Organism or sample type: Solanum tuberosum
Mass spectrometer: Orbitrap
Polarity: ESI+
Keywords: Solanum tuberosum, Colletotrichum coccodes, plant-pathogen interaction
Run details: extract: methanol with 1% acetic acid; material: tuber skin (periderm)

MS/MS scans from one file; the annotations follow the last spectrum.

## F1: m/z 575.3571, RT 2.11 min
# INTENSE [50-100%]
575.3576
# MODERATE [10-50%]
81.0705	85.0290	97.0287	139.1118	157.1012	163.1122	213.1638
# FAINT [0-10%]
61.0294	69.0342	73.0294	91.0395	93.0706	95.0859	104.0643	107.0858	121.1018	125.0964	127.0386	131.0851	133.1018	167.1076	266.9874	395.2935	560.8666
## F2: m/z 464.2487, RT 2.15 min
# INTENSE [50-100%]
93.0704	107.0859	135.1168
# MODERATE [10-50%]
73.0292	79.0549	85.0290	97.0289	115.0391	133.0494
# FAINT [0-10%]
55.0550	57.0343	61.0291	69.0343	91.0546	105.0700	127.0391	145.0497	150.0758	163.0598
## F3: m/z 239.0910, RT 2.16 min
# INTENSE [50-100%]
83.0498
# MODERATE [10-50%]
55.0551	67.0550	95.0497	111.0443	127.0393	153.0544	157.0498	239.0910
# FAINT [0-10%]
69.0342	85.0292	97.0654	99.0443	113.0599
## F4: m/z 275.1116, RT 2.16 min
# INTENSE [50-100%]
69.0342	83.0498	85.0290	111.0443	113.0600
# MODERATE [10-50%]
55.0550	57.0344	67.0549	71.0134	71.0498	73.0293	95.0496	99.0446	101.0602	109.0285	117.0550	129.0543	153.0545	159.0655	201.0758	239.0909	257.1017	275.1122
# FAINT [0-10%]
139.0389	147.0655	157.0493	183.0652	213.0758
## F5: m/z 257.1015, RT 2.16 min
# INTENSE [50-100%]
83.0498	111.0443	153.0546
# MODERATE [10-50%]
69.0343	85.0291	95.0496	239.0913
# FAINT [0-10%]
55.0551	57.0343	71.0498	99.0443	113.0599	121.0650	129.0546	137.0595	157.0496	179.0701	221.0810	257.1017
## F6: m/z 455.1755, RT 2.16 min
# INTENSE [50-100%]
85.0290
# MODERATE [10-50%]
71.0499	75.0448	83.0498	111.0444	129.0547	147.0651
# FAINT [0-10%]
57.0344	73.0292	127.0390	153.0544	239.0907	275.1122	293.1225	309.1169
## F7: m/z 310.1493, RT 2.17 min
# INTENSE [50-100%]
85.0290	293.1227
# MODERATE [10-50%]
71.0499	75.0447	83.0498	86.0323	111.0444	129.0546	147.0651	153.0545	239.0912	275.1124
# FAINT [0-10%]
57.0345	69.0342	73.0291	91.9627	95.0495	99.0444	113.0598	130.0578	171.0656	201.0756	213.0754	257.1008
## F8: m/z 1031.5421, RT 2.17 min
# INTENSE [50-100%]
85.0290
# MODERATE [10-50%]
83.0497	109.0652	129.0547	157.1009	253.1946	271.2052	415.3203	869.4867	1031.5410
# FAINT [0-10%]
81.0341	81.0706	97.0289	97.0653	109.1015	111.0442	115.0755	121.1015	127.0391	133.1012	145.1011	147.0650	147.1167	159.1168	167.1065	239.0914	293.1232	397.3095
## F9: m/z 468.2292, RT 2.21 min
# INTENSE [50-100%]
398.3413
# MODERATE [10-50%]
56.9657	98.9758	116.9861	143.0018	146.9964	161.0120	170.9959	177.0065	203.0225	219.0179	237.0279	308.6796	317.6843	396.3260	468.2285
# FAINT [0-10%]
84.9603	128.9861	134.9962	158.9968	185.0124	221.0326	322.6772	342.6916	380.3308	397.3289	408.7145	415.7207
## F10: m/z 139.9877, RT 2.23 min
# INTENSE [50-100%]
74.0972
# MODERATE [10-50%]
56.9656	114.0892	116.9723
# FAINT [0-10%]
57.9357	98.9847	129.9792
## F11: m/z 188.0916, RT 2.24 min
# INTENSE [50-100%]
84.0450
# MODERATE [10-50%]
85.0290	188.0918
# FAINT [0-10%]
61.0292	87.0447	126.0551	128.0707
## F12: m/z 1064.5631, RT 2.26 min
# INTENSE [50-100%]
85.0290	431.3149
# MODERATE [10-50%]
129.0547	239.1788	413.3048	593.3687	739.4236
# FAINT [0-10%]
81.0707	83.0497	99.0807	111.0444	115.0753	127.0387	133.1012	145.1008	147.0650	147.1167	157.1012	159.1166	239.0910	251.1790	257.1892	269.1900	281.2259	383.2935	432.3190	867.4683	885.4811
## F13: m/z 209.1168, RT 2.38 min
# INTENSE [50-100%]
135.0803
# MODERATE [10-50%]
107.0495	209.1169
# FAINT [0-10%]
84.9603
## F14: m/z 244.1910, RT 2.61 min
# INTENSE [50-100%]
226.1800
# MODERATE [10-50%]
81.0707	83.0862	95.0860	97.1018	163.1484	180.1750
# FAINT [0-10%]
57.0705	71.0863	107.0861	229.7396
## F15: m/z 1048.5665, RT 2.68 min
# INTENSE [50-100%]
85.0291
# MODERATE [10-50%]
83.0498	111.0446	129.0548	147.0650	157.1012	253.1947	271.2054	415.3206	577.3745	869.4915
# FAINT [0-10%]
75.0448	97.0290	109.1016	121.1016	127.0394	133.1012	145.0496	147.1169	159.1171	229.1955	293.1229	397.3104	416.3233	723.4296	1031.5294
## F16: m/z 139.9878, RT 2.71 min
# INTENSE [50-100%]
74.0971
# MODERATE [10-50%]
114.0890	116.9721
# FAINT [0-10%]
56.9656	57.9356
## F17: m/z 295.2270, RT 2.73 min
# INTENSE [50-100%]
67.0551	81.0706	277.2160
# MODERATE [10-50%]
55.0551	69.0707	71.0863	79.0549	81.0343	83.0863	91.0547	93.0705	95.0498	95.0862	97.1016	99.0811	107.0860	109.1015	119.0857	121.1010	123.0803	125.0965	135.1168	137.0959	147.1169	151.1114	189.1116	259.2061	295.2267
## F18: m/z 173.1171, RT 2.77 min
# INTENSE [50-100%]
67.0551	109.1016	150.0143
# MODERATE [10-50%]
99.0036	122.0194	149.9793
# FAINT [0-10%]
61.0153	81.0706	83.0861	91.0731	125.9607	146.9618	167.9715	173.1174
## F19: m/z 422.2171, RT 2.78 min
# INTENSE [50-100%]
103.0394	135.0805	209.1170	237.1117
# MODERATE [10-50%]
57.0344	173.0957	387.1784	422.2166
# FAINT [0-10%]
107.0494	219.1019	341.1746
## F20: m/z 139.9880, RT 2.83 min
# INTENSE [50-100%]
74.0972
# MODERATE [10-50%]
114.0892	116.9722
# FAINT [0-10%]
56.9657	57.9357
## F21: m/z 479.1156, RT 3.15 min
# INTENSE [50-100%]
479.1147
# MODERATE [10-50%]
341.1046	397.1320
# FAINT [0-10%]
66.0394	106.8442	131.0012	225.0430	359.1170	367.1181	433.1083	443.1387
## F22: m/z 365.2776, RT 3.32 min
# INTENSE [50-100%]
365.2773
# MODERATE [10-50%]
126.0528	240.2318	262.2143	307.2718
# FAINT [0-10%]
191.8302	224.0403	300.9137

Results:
F1 (575.3571): Ion formula C33H51O8+; adduct and structure open. (p = 0.93).
Fragment ions: 61.0294: C2H5O2+; 69.0342: C4H5O+; 73.0294: C3H5O2+; 81.0705: C6H9+; 85.0290: C4H5O2+; 91.0395: C3H7O3+; 93.0706: C7H9+; 95.0859: C7H11+; 97.0287: C5H5O2+; 107.0858: C8H11+; 121.1018: C9H13+; 125.0964: C8H13O+; 127.0386: C6H7O3+; 131.0851: C10H11+; 133.1018: C10H13+; 139.1118: C9H15O+; 157.1012: C12H13+; 163.1122: C11H15O+; 167.1076: C10H15O2+; 213.1638: C16H21+; 395.2935: C27H39O2+; 575.3576: C33H51O8+ (precursor)
Candidates, with the chance of each: 0.07 floribundasaponin A, CC1CCC2(OC1)OC1CC3C4CC=C5CC(OC6OC(CO)C(O)C(O)C6O)CCC5(C)C4CCC3(C)C1(O)C2C as [M+H-H2O]+; 0.03 CC1=C(CCC(C)COC2OC(CO)C(O)C(O)C2O)OC2CC3C4CCC5=CC(=O)CCC5(C)C4CCC3(C)C12 as [M+H]+; 0.03 CC1CCC2(OC1)OC1C=C3C4CC=C5CC(OC6OC(CO)C(O)C(O)C6O)CCC5(C)C4CCC3(C)C1C2C as [M+H]+ (in silico); 0.87 none of these
F2 (464.2487): C21H34O10, [M+NH4]+: CC1(C)C2CC=C(COC3OC(COC4OCC(O)(CO)C4O)C(O)C(O)C3O)C1C2 or an isomer (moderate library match). Ambiguous: [(1S,5R)-6,6-Dimethylbicyclo[3.1.1]hept-2-en-2-yl]methyl 6-O-alpha-L-arabinopyranosyl-beta-D-glucopyranoside (CC1(C)C2CC=C(COC3OC(COC4OCC(O)C(O)C4O)C(O)C(O)C3O)C1C2) fits too. (Lipids and lipid-like molecules > Prenol lipids).
Fragment ions: 57.0343: C3H5O+; 61.0291: C2H5O2+; 69.0343: C4H5O+; 73.0292: C3H5O2+; 79.0549: C6H7+; 85.0290: C4H5O2+; 91.0546: C7H7+; 93.0704: C7H9+; 97.0289: C5H5O2+; 105.0700: C8H9+; 107.0859: C8H11+; 115.0391: C5H7O3+; 127.0391: C6H7O3+; 133.0494: C5H9O4+; 135.1168: C10H15+; 145.0497: C6H9O4+; 150.0758: C5H12NO4+
F3 (239.0910): Ion formula C12H15O5+; adduct and structure open. (p = 0.96).
Fragment ions: 55.0551: C4H7+; 67.0550: C5H7+; 69.0342: C4H5O+; 83.0498: C5H7O+; 85.0292: C4H5O2+; 95.0497: C6H7O+; 97.0654: C6H9O+; 99.0443: C5H7O2+; 111.0443: C6H7O2+; 113.0599: C6H9O2+; 127.0393: C6H7O3+; 153.0544: C8H9O3+ (loss of C4H6O2); 157.0498: C7H9O4+ (loss of C5H6O); 239.0910: C12H15O5+ (precursor)
F4 (275.1116): Best ion formula, uncertain: C12H19O7+.
Fragment ions: 55.0550: C4H7+; 57.0344: C3H5O+; 67.0549: C5H7+; 69.0342: C4H5O+; 71.0134: C3H3O2+; 71.0498: C4H7O+; 73.0293: C3H5O2+; 83.0498: C5H7O+; 85.0290: C4H5O2+; 95.0496: C6H7O+; 99.0446: C5H7O2+; 101.0602: C5H9O2+; 109.0285: C6H5O2+; 111.0443: C6H7O2+; 113.0600: C6H9O2+; 117.0550: C5H9O3+; 129.0543: C6H9O3+; 139.0389: C7H7O3+; 147.0655: C6H11O4+; 153.0545: C8H9O3+; 157.0493: C7H9O4+; 159.0655: C7H11O4+; 183.0652: C9H11O4+ (loss of C3H8O3); 201.0758: C9H13O5+ (loss of C3H6O2); 213.0758: C10H13O5+ (loss of C2H6O2); 239.0909: C12H15O5+ (loss of 2 H2O); 257.1017: C12H17O6+ (loss of H2O); 275.1122: C12H19O7+ (precursor)
F5 (257.1015): Ion formula C12H17O6+; adduct and structure open. This ion alone may not settle the call.
Fragment ions: 55.0551: C4H7+; 57.0343: C3H5O+; 69.0343: C4H5O+; 71.0498: C4H7O+; 83.0498: C5H7O+; 85.0291: C4H5O2+; 95.0496: C6H7O+; 99.0443: C5H7O2+; 111.0443: C6H7O2+; 113.0599: C6H9O2+; 121.0650: C8H9O+; 129.0546: C6H9O3+; 137.0595: C8H9O2+; 153.0546: C8H9O3+; 157.0496: C7H9O4+; 179.0701: C10H11O3+ (loss of C2H6O3); 221.0810: C12H13O4+ (loss of 2 H2O); 239.0913: C12H15O5+ (loss of H2O); 257.1017: C12H17O6+ (precursor)
F6 (455.1755): Ion formula C18H31O13+; adduct and structure open. Class: Organooxygen compounds. (p = 0.99).
Fragment ions: 57.0344: C3H5O+; 71.0499: C4H7O+; 73.0292: C3H5O2+; 75.0448: C3H7O2+; 83.0498: C5H7O+; 85.0290: C4H5O2+; 111.0444: C6H7O2+; 127.0390: C6H7O3+; 129.0547: C6H9O3+; 147.0651: C6H11O4+; 153.0544: C8H9O3+; 239.0907: C12H15O5+; 275.1122: C12H19O7+; 293.1225: C12H21O8+
F7 (310.1493): Best ion formula, uncertain: C12H24NO8+. This ion alone may not settle the call. (p = 0.80).
Fragment ions: 57.0345: C3H5O+; 69.0342: C4H5O+; 71.0499: C4H7O+; 73.0291: C3H5O2+; 75.0447: C3H7O2+; 83.0498: C5H7O+; 85.0290: C4H5O2+; 95.0495: C6H7O+; 99.0444: C5H7O2+; 111.0444: C6H7O2+; 113.0598: C6H9O2+; 129.0546: C6H9O3+; 147.0651: C6H11O4+; 153.0545: C8H9O3+; 201.0756: C9H13O5+; 213.0754: C10H13O5+ (loss of C2H11NO3); 239.0912: C12H15O5+ (loss of H9NO3); 275.1124: C12H19O7+ (loss of H2O + NH3); 293.1227: C12H21O8+ (loss of NH3)
F8 (1031.5421): Ion formula C51H83O21+; adduct and structure open. Class: Steroids and steroid derivatives.
Fragment ions: 81.0341: C5H5O+; 81.0706: C6H9+; 83.0497: C5H7O+; 85.0290: C4H5O2+; 97.0289: C5H5O2+; 97.0653: C6H9O+; 109.0652: C7H9O+; 109.1015: C8H13+; 111.0442: C6H7O2+; 115.0755: C6H11O2+; 121.1015: C9H13+; 127.0391: C6H7O3+; 129.0547: C6H9O3+; 133.1012: C10H13+; 145.1011: C11H13+; 147.0650: C6H11O4+; 147.1167: C11H15+; 157.1009: C12H13+; 159.1168: C12H15+; 167.1065: C10H15O2+; 239.0914: C12H15O5+; 253.1946: C19H25+; 271.2052: C19H27O+; 293.1232: C12H21O8+; 397.3095: C27H41O2+; 415.3203: C27H43O3+; 869.4867: C45H73O16+; 1031.5410: C51H83O21+ (precursor)
F9 (468.2292): No confident match or formula.
F10 (139.9877): No annotation.
F11 (188.0916): Ion formula C8H14NO4+; adduct and structure open.
Fragment ions: 61.0292: C2H5O2+; 84.0450: C4H6NO+; 85.0290: C4H5O2+; 87.0447: C4H7O2+; 126.0551: C6H8NO2+ (loss of C2H6O2); 128.0707: C6H10NO2+ (loss of C2H4O2); 188.0918: C8H14NO4+ (precursor)
F12 (1064.5631): Ion formula C51H86NO22+; adduct and structure open. Class: Steroids and steroid derivatives.
Fragment ions: 81.0707: C6H9+; 83.0497: C5H7O+; 85.0290: C4H5O2+; 99.0807: C6H11O+; 111.0444: C6H7O2+; 115.0753: C6H11O2+; 127.0387: C6H7O3+; 129.0547: C6H9O3+; 133.1012: C10H13+; 145.1008: C11H13+; 147.0650: C6H11O4+; 147.1167: C11H15+; 157.1012: C12H13+; 159.1166: C12H15+; 239.0910: C12H15O5+; 239.1788: C18H23+; 251.1790: C19H23+; 257.1892: C18H25O+; 269.1900: C19H25O+; 281.2259: C21H29+; 383.2935: C26H39O2+; 413.3048: C27H41O3+; 431.3149: C27H43O4+; 593.3687: C33H53O9+
F13 (209.1168): Ion formula C12H17O3+; adduct and structure open. (p = 0.99).
Fragment ions: 107.0495: C7H7O+; 135.0803: C9H11O+ (loss of C3H6O2); 209.1169: C12H17O3+ (precursor)
F14 (244.1910): C13H26NO3+; most likely C13H25NO3 as [M+H]+. No structure assigned. Class: Fatty Acyls.
Fragment ions: 57.0705: C4H9+; 71.0863: C5H11+; 81.0707: C6H9+; 83.0862: C6H11+; 95.0860: C7H11+; 97.1018: C7H13+; 107.0861: C8H11+; 163.1484: C12H19+ (loss of CH7NO3); 180.1750: C12H22N+ (loss of CH2O2 + H2O); 226.1800: C13H24NO2+ (loss of H2O)
Candidates for C13H25NO3 [M+H]+, with the chance of each: 0.21 13-amino-13-oxotridecanoic acid, NC(=O)CCCCCCCCCCCC(=O)O (in silico); 0.79 none of these
F15 (1048.5665): Pseudoprotodioscin, CC1=C(CCC(C)COC2OC(CO)C(O)C(O)C2O)OC2CC3C4CC=C5CC(OC6OC(CO)C(OC7OC(C)C(O)C(O)C7O)C(O)C6OC6OC(C)C(O)C(O)C6O)CCC5(C)C4CCC3(C)C12 or a close isomer (C51H82O21, [M+NH4]+). Class: Steroids and steroid derivatives.
Fragment ions: 75.0448: C3H7O2+; 83.0498: C5H7O+; 85.0291: C4H5O2+; 97.0290: C5H5O2+; 109.1016: C8H13+; 111.0446: C6H7O2+; 121.1016: C9H13+; 127.0394: C6H7O3+; 129.0548: C6H9O3+; 133.1012: C10H13+; 145.0496: C6H9O4+; 147.0650: C6H11O4+; 147.1169: C11H15+; 157.1012: C12H13+; 159.1171: C12H15+; 229.1955: C17H25+; 253.1947: C19H25+; 271.2054: C19H27O+; 293.1229: C12H21O8+; 397.3104: C27H41O2+; 415.3206: C27H43O3+; 577.3745: C33H53O8+; 723.4296: C39H63O12+; 869.4915: C45H73O16+
Candidates for C51H82O21 [M+NH4]+, with the chance of each: 0.18 Pseudoprotodioscin, CC1=C(CCC(C)COC2OC(CO)C(O)C(O)C2O)OC2CC3C4CC=C5CC(OC6OC(CO)C(OC7OC(C)C(O)C(O)C7O)C(O)C6OC6OC(C)C(O)C(O)C6O)CCC5(C)C4CCC3(C)C12; 0.06 CC1=C(CCC(C)COC2OC(CO)C(O)C(O)C2O)OC2CC3C4CC=C5CC(OC6OC(CO)C(O)C(OC7OC(C)C(O)C(O)C7O)C6OC6OC(C)C(O)C(O)C6O)CCC5(C)C4CCC3(C)C12; 0.05 CC1=C(CCC(C)COC2C(O)OC(CO)C(O)C2O)OC2CC3C4CC=C5CC(OC6OC(CO)C(OC7OC(C)C(O)C(O)C7O)C(O)C6OC6OC(C)C(O)C(O)C6O)CCC5(C)C4CCC3(C)C12; 0.71 none of these
F16 (139.9878): No confident match or formula.
F17 (295.2270): Ion formula C18H31O3+; adduct and structure open. (p = 1.00).
Fragment ions: 55.0551: C4H7+; 67.0551: C5H7+; 69.0707: C5H9+; 71.0863: C5H11+; 79.0549: C6H7+; 81.0343: C5H5O+; 81.0706: C6H9+; 83.0863: C6H11+; 91.0547: C7H7+; 93.0705: C7H9+; 95.0498: C6H7O+; 95.0862: C7H11+; 97.1016: C7H13+; 99.0811: C6H11O+; 107.0860: C8H11+; 109.1015: C8H13+; 119.0857: C9H11+; 121.1010: C9H13+; 123.0803: C8H11O+; 125.0965: C8H13O+; 135.1168: C10H15+; 137.0959: C9H13O+; 147.1169: C11H15+; 151.1114: C10H15O+; 259.2061: C18H27O+ (loss of 2 H2O); 277.2160: C18H29O2+ (loss of H2O); 295.2267: C18H31O3+ (precursor)
F18 (173.1171): C9H17O3+; most likely C9H16O3 as [M+H]+. No structure assigned. (p = 0.94).
Fragment ions: 67.0551: C5H7+; 81.0706: C6H9+ (loss of C3H8O3); 83.0861: C6H11+ (loss of C3H6O3); 109.1016: C8H13+ (loss of CH2O2 + H2O); 173.1174: C9H17O3+ (precursor)
Candidates for C9H16O3 [M+H]+, with the chance of each: 0.11 FA 9:1+1O, O=CCCCCCCCC(=O)O; 0.89 none of these
F19 (422.2171): C22H32NO7+; most likely C22H28O7 as [M+NH4]+. No structure assigned. Class: Benzene and substituted derivatives. (p = 0.99).
Fragment ions: 57.0344: C3H5O+; 103.0394: C4H7O3+; 107.0494: C7H7O+; 135.0805: C9H11O+; 173.0957: C12H13O+; 209.1170: C12H17O3+; 219.1019: C13H15O3+; 237.1117: C13H17O4+; 341.1746: C21H25O4+ (loss of CH7NO3); 422.2166: C22H32NO7+ (precursor)
Candidates for C22H28O7 [M+NH4]+, with the chance of each: 0.19 CC(C)(c1ccc(OCC(O)CO)cc1)c1ccc(OCC(O)COC=O)cc1 (in silico); 0.03 CC(C)(c1ccc(OCC(O)CO)cc1)c1ccc(OCC(CO)OC=O)cc1 (in silico); 0.78 none of these
F20 (139.9880): No confident match or formula.
F21 (479.1156): Unknown.
F22 (365.2776): Lauramidopropyl betaine, CCCCCCCCCCCC(=O)NCCC[N+](C)(C)CC(=O)[O-] or a close isomer (C19H38N2O3, [M+Na]+). Class: Carboxylic acids and derivatives.
Fragment ions: 126.0528: C4H9NNaO2+; 240.2318: C15H30NO+; 262.2143: C15H29NNaO+; 307.2718: C17H36N2NaO+ (loss of C2H2O2); 365.2773: C19H38N2NaO3+ (precursor)
Candidates for C19H38N2O3 [M+Na]+, with the chance of each: 0.94 Lauramidopropyl betaine, CCCCCCCCCCCC(=O)NCCC[N+](C)(C)CC(=O)[O-]; 0.06 none of these
